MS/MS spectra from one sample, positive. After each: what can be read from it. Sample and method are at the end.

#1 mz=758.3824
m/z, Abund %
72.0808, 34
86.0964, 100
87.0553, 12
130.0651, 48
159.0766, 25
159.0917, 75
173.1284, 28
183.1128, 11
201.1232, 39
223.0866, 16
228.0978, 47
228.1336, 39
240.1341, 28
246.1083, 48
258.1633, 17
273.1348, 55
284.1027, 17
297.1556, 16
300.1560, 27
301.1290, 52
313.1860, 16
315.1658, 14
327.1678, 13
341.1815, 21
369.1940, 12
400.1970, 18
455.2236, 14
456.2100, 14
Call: Ion C35H52N9O10+, likely [M+H]+ of C35H51N9O10; structure open. Likely class: Carboxylic acids and derivatives. (p = 0.92). RT 3.8 min.
Annotated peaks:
327.1678 C15H19N8O+
297.1556 C13H21N4O4+
284.1027 C15H14N3O3+
273.1348 C14H17N4O2+
246.1083 C9H16N3O5+
240.1341 C11H18N3O3+
228.1336 C10H18N3O3+
228.0978 C9H14N3O4+
223.0866 C14H11N2O+
201.1232 C9H17N2O3+
183.1128 C9H15N2O2+
173.1284 C8H17N2O2+
159.0917 C10H11N2+
159.0766 C6H11N2O3+
130.0651 C9H8N+
87.0553 C3H7N2O+
86.0964 C5H12N+
72.0808 C4H10N+

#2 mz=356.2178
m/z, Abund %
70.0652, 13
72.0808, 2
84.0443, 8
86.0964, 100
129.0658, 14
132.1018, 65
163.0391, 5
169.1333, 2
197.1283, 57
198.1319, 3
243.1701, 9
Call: Ion formula C17H30N3O5+; adduct and structure open. (p = 1.00). RT 3.8 min.
Annotated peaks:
243.1701 C12H23N2O3+ loss of C5H7NO2
197.1283 C10H17N2O2+ loss of C7H13NO3
163.0391 C9H7O3+ loss of C8H23N3O2
132.1018 C6H14NO2+
129.0658 C5H9N2O2+
86.0964 C5H12N+
84.0443 C4H6NO+
70.0652 C4H8N+

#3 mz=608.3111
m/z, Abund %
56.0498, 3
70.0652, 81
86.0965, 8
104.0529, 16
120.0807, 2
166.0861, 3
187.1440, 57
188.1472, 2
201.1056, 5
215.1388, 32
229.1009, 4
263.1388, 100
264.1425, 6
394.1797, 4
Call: Ion C29H46N5O7S+, likely [M+H]+ of C29H45N5O7S; structure open. (p = 0.99). RT 3.8 min.
Structure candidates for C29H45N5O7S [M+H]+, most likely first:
CCC(C)C(NC(=O)C(N)C(C)O)C(=O)NC(CCSC)C(=O)N1CCCC1C(=O)NC(Cc1ccccc1)C(=O)O (in silico), p=0.12
something else, p=0.88
Annotated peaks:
263.1388 C14H19N2O3+
215.1388 C10H19N2O3+
201.1056 C9H17N2OS+
187.1440 C9H19N2O2+
104.0529 C4H10NS+
86.0965 C5H12N+
70.0652 C4H8N+

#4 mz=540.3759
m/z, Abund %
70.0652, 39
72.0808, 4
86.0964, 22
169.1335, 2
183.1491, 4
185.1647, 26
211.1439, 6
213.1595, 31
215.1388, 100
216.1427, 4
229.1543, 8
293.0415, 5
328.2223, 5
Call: Ion C27H50N5O6+, likely [M+H]+ of C27H49N5O6; structure open. Likely class: Polypeptides. (p = 0.98). RT 3.8 min.
Annotated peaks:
328.2223 C16H30N3O4+
229.1543 C11H21N2O3+
215.1388 C10H19N2O3+
213.1595 C11H21N2O2+
211.1439 C11H19N2O2+
185.1647 C10H21N2O+
86.0964 C5H12N+
70.0652 C4H8N+

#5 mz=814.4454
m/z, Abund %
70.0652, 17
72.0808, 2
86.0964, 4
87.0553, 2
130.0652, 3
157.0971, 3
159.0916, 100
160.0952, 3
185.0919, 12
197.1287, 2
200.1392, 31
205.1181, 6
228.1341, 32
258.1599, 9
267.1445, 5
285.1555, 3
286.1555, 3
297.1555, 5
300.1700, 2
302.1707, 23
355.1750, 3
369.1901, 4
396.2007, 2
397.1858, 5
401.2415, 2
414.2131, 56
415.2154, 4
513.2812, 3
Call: Ion C39H60N9O10+, likely [M+H]+ of C39H59N9O10; structure open. Likely class: Polypeptides. (p = 0.97). RT 3.9 min.
Structure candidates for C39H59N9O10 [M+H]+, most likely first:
CC(C)CC(NC(=O)C(N)CC(N)=O)C(=O)NC(Cc1c[nH]c2ccccc12)C(=O)NC(C(=O)N1CCCC1C(=O)NC(CO)C(=O)NC(C(=O)O)C(C)C)C(C)C (in silico), p=0.11
something else, p=0.89
Annotated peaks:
302.1707 C13H24N3O5+
297.1555 C13H21N4O4+
258.1599 C15H20N3O+
228.1341 C10H18N3O3+
205.1181 C8H17N2O4+
200.1392 C9H18N3O2+
185.0919 C8H13N2O3+
159.0916 C10H11N2+
86.0964 C5H12N+
70.0652 C4H8N+

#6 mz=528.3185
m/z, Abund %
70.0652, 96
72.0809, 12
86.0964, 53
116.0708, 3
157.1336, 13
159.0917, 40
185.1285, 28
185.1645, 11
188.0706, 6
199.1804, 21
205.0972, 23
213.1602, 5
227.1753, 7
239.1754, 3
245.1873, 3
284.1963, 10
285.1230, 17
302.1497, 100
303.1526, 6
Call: Ion C28H42N5O5+, likely [M+H]+ of C28H41N5O5; structure open. (p = 0.95). RT 3.9 min.
Structure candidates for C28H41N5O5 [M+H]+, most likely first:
CCC(C)C(NC(=O)C(N)CC(C)C)C(=O)N1CCCC1C(=O)NC(Cc1c[nH]c2ccccc12)C(=O)O (in silico), p=0.07
CCC(C)C(N)C(=O)NC(C(=O)N1CCCC1C(=O)NC(Cc1c[nH]c2ccccc12)C(=O)O)C(C)CC (in silico), p=0.04
something else, p=0.89
Annotated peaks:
302.1497 C16H20N3O3+
285.1230 C16H17N2O3+
284.1963 C14H26N3O3+
227.1753 C12H23N2O2+
213.1602 C11H21N2O2+
205.0972 C11H13N2O2+
199.1804 C11H23N2O+
188.0706 C11H10NO2+
185.1645 C10H21N2O+
185.1285 C9H17N2O2+
159.0917 C10H11N2+
157.1336 C8H17N2O+
86.0964 C5H12N+
72.0809 C4H10N+
70.0652 C4H8N+

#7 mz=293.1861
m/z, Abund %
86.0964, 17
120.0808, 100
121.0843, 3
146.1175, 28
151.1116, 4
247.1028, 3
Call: Ion C16H25N2O3+, likely [M+H]+ of C16H24N2O3; structure open. Likely class: Carboxylic acids and derivatives. (p = 0.99). RT 3.9 min.
Structure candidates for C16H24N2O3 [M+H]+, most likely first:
COC(=O)C(CC(C)C)NC(=O)C(N)Cc1ccccc1, p=0.46
COC(=O)C(Cc1ccccc1)NC(=O)C(N)CC(C)C, p=0.07
CCC(C)C(NC(=O)C(N)Cc1ccccc1)C(=O)OC (in silico), p=0.03
something else, p=0.44
Annotated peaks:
151.1116 C10H15O+ loss of C6H10N2O2
146.1175 C7H16NO2+ loss of C9H9NO
120.0808 C8H10N+ loss of C8H15NO3
86.0964 C5H12N+

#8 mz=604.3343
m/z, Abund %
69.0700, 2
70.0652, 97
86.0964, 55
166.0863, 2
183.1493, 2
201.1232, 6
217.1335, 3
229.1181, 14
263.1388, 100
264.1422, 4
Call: Ion formula C30H46N5O8+; adduct and structure open. Likely class: Polypeptides. (p = 1.00). RT 3.9 min.
Annotated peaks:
263.1388 C14H19N2O3+
229.1181 C10H17N2O4+
201.1232 C9H17N2O3+
86.0964 C5H12N+
70.0652 C4H8N+

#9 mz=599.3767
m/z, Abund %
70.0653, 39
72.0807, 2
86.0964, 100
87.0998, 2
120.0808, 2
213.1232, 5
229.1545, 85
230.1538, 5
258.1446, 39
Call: Ion formula C28H51N6O8+; adduct and structure open. Likely class: Polypeptides. (p = 0.98). RT 3.9 min.
Annotated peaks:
258.1446 C11H20N3O4+
230.1538 C15H20NO+
229.1545 C11H21N2O3+
213.1232 C10H17N2O3+
86.0964 C5H12N+
70.0653 C4H8N+

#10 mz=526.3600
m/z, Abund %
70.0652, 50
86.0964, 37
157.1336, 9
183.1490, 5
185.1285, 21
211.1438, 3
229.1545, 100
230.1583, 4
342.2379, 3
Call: Ion formula C26H48N5O6+; adduct and structure open. Likely class: Polypeptides. (p = 0.93). RT 3.9 min.
Annotated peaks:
229.1545 C11H21N2O3+
185.1285 C9H17N2O2+
183.1490 C10H19N2O+
157.1336 C8H17N2O+
86.0964 C5H12N+
70.0652 C4H8N+

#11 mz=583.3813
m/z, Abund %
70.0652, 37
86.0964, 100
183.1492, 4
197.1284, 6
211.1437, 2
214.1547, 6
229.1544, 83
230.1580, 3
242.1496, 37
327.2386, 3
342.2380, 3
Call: Ion formula C28H51N6O7+; adduct and structure open. (p = 0.99). RT 3.9 min.
Annotated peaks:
242.1496 C11H20N3O3+
229.1544 C11H21N2O3+
214.1547 C10H20N3O2+
197.1284 C10H17N2O2+
86.0964 C5H12N+
70.0652 C4H8N+

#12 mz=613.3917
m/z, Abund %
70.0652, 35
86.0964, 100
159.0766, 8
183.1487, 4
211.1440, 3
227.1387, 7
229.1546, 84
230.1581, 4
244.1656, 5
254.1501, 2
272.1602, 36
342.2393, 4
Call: Ion C29H53N6O8+, likely [M+H]+ of C29H52N6O8; structure open. Likely class: Polypeptides. (p = 0.99). RT 3.9 min.
Annotated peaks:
272.1602 C12H22N3O4+
244.1656 C11H22N3O3+
229.1546 C11H21N2O3+
227.1387 C11H19N2O3+
183.1487 C10H19N2O+
159.0766 C6H11N2O3+
86.0964 C5H12N+
70.0652 C4H8N+

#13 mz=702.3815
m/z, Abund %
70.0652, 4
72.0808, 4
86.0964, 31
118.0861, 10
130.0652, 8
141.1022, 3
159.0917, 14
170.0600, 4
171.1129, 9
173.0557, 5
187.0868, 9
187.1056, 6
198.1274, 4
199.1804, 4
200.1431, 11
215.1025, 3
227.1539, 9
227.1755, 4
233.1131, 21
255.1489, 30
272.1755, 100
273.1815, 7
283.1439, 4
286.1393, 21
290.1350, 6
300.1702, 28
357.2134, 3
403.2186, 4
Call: Ion C34H52N7O9+, likely [M+H]+ of C34H51N7O9; structure open. Likely class: Polypeptides. (p = 0.98). RT 4.0 min.
Annotated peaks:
300.1702 C17H22N3O2+
286.1393 C12H20N3O5+
272.1755 C16H22N3O+
255.1489 C16H19N2O+
233.1131 C9H17N2O5+
227.1755 C12H23N2O2+
227.1539 C15H19N2+
200.1431 C14H18N+
199.1804 C11H23N2O+
187.0868 C11H11N2O+
173.0557 C6H9N2O4+
171.1129 C8H15N2O2+
159.0917 C10H11N2+
130.0652 C9H8N+
118.0861 C5H12NO2+
86.0964 C5H12N+
72.0808 C4H10N+
70.0652 C4H8N+

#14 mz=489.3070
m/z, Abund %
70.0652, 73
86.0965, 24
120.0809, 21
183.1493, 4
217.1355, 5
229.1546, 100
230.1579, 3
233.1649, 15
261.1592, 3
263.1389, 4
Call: Ion formula C26H41N4O5+; adduct and structure open. Likely class: Polypeptides. (p = 0.91). RT 4.0 min.
Annotated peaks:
263.1389 C14H19N2O3+
233.1649 C14H21N2O+
229.1546 C11H21N2O3+
183.1493 C10H19N2O+
120.0809 C8H10N+
86.0965 C5H12N+
70.0652 C4H8N+

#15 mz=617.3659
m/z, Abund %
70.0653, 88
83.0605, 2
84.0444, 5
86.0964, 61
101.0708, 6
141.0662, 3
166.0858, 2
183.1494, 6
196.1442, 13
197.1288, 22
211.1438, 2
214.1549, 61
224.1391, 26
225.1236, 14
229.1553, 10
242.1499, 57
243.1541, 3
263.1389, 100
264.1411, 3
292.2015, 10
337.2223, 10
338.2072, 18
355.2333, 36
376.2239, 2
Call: Ion C31H49N6O7+, likely [M+H]+ of C31H48N6O7; structure open. (p = 0.93). RT 4.0 min.
Annotated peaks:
355.2333 C17H31N4O4+
338.2072 C17H28N3O4+
292.2015 C16H26N3O2+
263.1389 C14H19N2O3+
242.1499 C11H20N3O3+
229.1553 C11H21N2O3+
225.1236 C11H17N2O3+
224.1391 C11H18N3O2+
214.1549 C10H20N3O2+
197.1288 C10H17N2O2+
196.1442 C10H18N3O+
183.1494 C10H19N2O+
101.0708 C4H9N2O+
86.0964 C5H12N+
84.0444 C4H6NO+
70.0653 C4H8N+

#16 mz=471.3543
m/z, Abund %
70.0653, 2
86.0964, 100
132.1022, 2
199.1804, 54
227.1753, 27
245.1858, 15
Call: Ion formula C24H47N4O5+; adduct and structure open. (p = 1.00). RT 4.0 min.
Annotated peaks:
245.1858 C12H25N2O3+
227.1753 C12H23N2O2+
199.1804 C11H23N2O+
86.0964 C5H12N+

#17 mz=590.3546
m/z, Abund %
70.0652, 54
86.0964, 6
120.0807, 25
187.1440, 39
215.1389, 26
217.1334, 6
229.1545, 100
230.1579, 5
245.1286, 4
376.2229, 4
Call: Ion C30H48N5O7+, likely [M+H]+ of C30H47N5O7; structure open. Likely class: Polypeptides. (p = 0.99). RT 4.1 min.
Annotated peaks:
245.1286 C14H17N2O2+
229.1545 C11H21N2O3+
217.1334 C13H17N2O+
215.1389 C10H19N2O3+
187.1440 C9H19N2O2+
120.0807 C8H10N+
86.0964 C5H12N+
70.0652 C4H8N+

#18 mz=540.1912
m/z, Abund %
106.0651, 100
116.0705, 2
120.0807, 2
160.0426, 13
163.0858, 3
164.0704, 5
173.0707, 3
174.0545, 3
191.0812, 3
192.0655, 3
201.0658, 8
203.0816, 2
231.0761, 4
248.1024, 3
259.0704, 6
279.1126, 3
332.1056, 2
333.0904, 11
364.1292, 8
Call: Ion C26H30N5O6S+, likely [M+H]+ of C26H29N5O6S; structure open. (p = 0.97). RT 4.1 min.
Annotated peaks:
164.0704 C9H10NO2+
160.0426 C6H10NO2S+
106.0651 C7H8N+

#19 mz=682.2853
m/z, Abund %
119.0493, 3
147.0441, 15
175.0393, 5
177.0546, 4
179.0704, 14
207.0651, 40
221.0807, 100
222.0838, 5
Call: Ion formula C35H41N5NaO8+; adduct and structure open. Another ion of the same compound would help confirm this. (p = 0.98). RT 4.1 min.
Annotated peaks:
221.0807 C12H13O4+
207.0651 C11H11O4+
179.0704 C10H11O3+
175.0393 C10H7O3+
147.0441 C9H7O2+

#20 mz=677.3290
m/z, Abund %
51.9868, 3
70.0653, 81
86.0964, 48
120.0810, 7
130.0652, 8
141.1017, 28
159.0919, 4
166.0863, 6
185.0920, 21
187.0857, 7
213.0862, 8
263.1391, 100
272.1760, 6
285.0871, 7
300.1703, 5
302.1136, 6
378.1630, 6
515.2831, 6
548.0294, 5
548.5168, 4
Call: Ion C35H45N6O8+, likely [M+H]+ of C35H44N6O8; structure open. (p = 0.99). RT 4.1 min.
Annotated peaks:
378.1630 C13H24N5O8+
302.1136 C15H16N3O4+
300.1703 C17H22N3O2+
285.0871 C15H13N2O4+
272.1760 C16H22N3O+
263.1391 C14H19N2O3+
213.0862 C9H13N2O4+
187.0857 C11H11N2O+
185.0920 C8H13N2O3+
166.0863 C9H12NO2+
159.0919 C10H11N2+
141.1017 C7H13N2O+
130.0652 C9H8N+
120.0810 C8H10N+
86.0964 C5H12N+
70.0653 C4H8N+

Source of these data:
Species named by the depositors: Mammalia
Mass spectrometer: Q Exactive
Extract: 50% methanol
Method: LC-MS/MS, Q Exactive, DDA
Material: in vitro digested food
Dataset: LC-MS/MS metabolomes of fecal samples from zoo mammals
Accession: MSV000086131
